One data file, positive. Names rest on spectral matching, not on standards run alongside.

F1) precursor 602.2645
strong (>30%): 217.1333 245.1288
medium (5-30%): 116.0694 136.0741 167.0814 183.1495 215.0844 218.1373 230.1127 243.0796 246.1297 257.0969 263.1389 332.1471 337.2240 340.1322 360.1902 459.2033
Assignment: Assigned ions: 230.1127 C9H16N3O4+, 217.1333 C13H17N2O+, 167.0814 C8H11N2O2+, 116.0694 C5H10NO2+. Ion C29H40N5O7S+, likely [M+H]+ of C29H39N5O7S; structure open. Observed at 4.8 min.
Ranked candidates for C29H39N5O7S [M+H]+: 0.22 CSCCC(NC(=O)C1CCC(=O)N1)C(=O)N1CCCC1C(=O)NC(Cc1ccccc1)C(=O)N1CCCC1C(=O)O (in silico); 0.78 not listed

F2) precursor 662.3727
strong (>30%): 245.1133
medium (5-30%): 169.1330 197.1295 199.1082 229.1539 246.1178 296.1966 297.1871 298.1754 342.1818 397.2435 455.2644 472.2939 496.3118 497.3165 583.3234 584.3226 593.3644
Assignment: Unknown. Observed at 5.1 min.

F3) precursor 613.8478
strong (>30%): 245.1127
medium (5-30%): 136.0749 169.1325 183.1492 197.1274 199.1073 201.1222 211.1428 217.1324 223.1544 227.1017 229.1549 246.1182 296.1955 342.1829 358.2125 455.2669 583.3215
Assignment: No confident match or formula. Observed at 5.2 min.

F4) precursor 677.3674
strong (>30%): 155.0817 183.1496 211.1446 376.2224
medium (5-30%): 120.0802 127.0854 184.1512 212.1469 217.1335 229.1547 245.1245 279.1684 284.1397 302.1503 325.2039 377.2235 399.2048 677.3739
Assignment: Main product ions: 399.2048 C26H27N2O2+, 211.1446 C11H19N2O2+, 183.1496 C10H19N2O+, 155.0817 C7H11N2O2+. Ion C36H49N6O7+, likely [M+H]+ of C36H48N6O7; structure open. Likely class: Polypeptides. Observed at 5.2 min.
Ranked candidates for C36H48N6O7 [M+H]+: 0.07 CC(C)CC(NC(=O)C1CCCN1C(=O)C(Cc1ccccc1)NC(=O)C1CCCN1C(=O)CN)C(=O)NC(Cc1ccccc1)C(=O)O (in silico); 0.04 CCC(C)C(NC(=O)C1CCCN1C(=O)C(Cc1ccccc1)NC(=O)C1CCCN1C(=O)CN)C(=O)NC(Cc1ccccc1)C(=O)O (in silico); 0.89 not listed

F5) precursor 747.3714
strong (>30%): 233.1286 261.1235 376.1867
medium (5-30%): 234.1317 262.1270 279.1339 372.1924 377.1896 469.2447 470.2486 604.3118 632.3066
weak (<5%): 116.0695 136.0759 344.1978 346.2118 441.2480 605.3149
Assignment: Assigned ions: 261.1235 C14H17N2O3+, 233.1286 C13H17N2O2+. Ion C39H51N6O9+, likely [M+H]+ of C39H50N6O9; structure open. Likely class: Polypeptides. Observed at 5.3 min.

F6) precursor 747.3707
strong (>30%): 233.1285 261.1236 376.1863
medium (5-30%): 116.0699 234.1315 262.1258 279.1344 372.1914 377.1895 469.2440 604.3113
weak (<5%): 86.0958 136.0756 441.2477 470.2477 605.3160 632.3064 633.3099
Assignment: Peaks explained: 632.3064 C34H42N5O7+, 261.1236 C14H17N2O3+, 233.1285 C13H17N2O2+, 116.0699 C5H10NO2+. Ion C39H51N6O9+, likely [M+H]+ of C39H50N6O9; structure open. Likely class: Polypeptides. Observed at 5.3 min.

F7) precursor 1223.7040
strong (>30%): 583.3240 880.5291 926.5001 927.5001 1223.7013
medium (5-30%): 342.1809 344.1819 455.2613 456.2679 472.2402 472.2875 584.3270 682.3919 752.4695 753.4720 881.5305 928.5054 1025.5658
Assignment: Not annotated. Observed at 5.3 min.

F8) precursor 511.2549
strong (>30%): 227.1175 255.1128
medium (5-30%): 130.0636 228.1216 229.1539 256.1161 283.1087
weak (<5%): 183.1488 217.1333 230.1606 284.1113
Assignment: Peaks explained: 283.1087 C16H15N2O3+, 255.1128 C15H15N2O2+, 229.1539 C11H21N2O3+, 227.1175 C14H15N2O+, 130.0636 C9H8N+. Ion C27H35N4O6+, likely [M+H]+ of C27H34N4O6; structure open. Observed at 5.4 min.

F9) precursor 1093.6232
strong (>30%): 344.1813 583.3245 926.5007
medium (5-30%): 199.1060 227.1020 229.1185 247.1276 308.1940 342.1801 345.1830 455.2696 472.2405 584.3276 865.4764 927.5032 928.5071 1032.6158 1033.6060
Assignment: Unknown. Observed at 5.7 min.

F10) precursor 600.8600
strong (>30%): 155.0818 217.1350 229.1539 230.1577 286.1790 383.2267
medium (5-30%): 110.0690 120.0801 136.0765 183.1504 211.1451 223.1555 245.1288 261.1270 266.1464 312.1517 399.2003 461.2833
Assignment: Unknown. Observed at 5.7 min.

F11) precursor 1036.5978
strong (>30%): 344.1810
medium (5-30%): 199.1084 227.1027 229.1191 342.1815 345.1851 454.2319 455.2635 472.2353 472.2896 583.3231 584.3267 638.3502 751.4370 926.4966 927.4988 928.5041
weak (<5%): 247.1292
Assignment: No confident match or formula. Observed at 5.9 min.

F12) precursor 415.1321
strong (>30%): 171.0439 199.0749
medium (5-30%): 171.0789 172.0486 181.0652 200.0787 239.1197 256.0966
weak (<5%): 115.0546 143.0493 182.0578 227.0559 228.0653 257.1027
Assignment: Neutral formula C21H22N2O5S ([M+H]+); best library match nafcillin, SMILES CCOc1ccc2ccccc2c1C(=O)NC1C(=O)N2C1SC(C)(C)C2C(=O)O. Compound class: Organic acids and derivatives / Carboxylic acids and derivatives. Observed at 6.1 min.

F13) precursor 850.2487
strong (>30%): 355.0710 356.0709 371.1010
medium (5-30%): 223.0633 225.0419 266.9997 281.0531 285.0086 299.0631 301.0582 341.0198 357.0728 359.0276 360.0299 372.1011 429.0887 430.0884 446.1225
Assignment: No confident match or formula. Observed at 6.5 min.

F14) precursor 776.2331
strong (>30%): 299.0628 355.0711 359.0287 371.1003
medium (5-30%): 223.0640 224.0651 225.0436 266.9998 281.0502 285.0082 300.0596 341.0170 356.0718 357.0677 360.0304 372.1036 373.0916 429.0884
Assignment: Not annotated. Observed at 6.5 min.

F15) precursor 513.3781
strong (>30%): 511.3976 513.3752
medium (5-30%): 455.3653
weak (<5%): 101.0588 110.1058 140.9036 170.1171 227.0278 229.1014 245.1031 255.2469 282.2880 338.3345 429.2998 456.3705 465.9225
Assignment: Not annotated. Observed at 6.9 min.

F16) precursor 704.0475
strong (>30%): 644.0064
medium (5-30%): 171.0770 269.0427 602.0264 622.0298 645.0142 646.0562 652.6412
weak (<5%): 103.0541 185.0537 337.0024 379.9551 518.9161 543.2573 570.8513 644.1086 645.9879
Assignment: Main product ions: 645.0142 C16H16F3N2O22+, 644.0064 C15H16F2N3O23+, 518.9161 C9H5F2O23+. Best formula C18H20F3N3O23 as [M+H]+; not identified further. Observed at 7.7 min.

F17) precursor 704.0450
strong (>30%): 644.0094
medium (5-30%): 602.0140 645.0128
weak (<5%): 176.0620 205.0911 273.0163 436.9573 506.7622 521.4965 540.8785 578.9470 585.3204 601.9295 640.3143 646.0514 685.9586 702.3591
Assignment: Fragment formulas: 644.0094 C18H18ClF3NO19+, 601.9295 C14H8ClF3NO20+. Ion C19H22ClF3N3O20+; neutral C19H21ClF3N3O20, RDBE 9; structure open. Observed at 7.7 min.

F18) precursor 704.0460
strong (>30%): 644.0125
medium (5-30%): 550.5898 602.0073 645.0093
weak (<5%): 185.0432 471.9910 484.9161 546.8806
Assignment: Assigned ions: 645.0093 C16H16F3N2O22+, 602.0073 C15H15F3NO21+. Formula C18H20F3N3O23 ([M+H]+), rings plus double bonds: 9. No structure assigned. Observed at 7.9 min.

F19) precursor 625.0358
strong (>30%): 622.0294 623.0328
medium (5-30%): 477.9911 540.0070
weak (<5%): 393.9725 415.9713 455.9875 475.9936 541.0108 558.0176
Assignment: No confident match or formula. Observed at 8.1 min.

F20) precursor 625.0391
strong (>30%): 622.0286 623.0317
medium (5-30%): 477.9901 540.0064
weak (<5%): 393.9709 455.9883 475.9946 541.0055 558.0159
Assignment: Unassigned. Observed at 8.2 min.

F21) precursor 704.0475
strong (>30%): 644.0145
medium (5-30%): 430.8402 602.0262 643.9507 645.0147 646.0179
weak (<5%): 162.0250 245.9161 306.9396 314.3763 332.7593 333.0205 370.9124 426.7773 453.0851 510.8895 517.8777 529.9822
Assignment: Unassigned. Observed at 8.4 min.

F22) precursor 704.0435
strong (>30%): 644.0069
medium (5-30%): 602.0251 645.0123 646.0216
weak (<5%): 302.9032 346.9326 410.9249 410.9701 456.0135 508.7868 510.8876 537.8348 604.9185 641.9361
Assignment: C19H22ClF3N3O20+ fits the precursor and fragments; [M+H]+ of C19H21ClF3N3O20. Structure not assigned. Observed at 8.4 min.

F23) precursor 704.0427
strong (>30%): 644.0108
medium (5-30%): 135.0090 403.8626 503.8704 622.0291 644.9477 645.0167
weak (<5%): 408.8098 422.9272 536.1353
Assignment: Fragment formulas: 408.8098 C4BrFKO14+, 135.0090 C4H4FO4+. Precursor ion composition C25H29BrFKNO14+; no structure assigned. Observed at 8.5 min.

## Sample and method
Sample origin: Staphylococcus aureus
Instrument: impact
Sample: method: positive polarity, MS2; strain: LAC; time: 0.5 h; medium: CA-MHB
Project: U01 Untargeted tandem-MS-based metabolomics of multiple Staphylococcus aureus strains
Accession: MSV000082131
